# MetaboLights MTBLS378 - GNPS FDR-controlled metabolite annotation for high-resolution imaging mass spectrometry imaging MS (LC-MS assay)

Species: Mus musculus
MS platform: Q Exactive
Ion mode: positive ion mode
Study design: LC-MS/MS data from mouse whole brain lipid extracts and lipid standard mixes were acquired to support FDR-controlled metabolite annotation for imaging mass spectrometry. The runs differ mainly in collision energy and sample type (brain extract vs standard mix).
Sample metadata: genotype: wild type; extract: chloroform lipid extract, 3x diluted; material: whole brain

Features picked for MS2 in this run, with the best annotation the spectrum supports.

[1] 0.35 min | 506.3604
- Large (over 15%): 264.268 [C18H34N+],390.373,408.383 [C26H50NO2+ (H3PO4 lost)],488.350 [C26H51NO5P+ (H2O lost)]
- Small (up to 15%): 71.095,71.103,146.120,184.074,247.242 [C18H31+]
Result: Lipid CerP 26:1;O2 (C26H52NO6P, [M+H]+); chains and positions are not fixed. (p = 0.97)

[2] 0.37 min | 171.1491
- Large (over 15%): 89.072 [C3H9N2O+ (C6H10 lost)],100.113 [C6H14N+ (C3H5NO lost)],171.150 [C9H19N2O+ precursor]
- Small (up to 15%): 72.045 [C3H6NO+ (C6H13N lost)],135.081
Result: Likely formula C9H18N2O ([M+H]+, ion C9H19N2O+). (p = 0.94).
Candidates for C9H18N2O [M+H]+, with the chance of each: 2-amino-N-cyclohexylpropanamide, CC(N)C(=O)NC1CCCCC1: 0.07; 1-Cyclohexyl-3-ethylurea, CCNC(=O)NC1CCCCC1: 0.06; other: 0.87

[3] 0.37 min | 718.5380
- Large (over 15%): 184.074,603.534
- Small (up to 15%): 265.253 [C18H33O+]
Result: The ion is C39H77NO8P+. (p = 0.99)

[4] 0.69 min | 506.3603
- Large (over 15%): 264.268 [C18H34N+],390.373,488.350 [C26H51NO5P+ (H2O lost)]
- Small (up to 15%): 71.089,159.844,184.073,346.247,396.011,408.385 [C26H50NO2+ (H3PO4 lost)],499.894
Result: Lipid CerP 26:1;O2 (C26H52NO6P, [M+H]+); chains and positions are not fixed. (p = 0.97)

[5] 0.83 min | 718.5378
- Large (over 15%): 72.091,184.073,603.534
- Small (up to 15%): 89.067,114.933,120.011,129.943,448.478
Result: The ion is C39H77NO8P+. (p = 0.91)
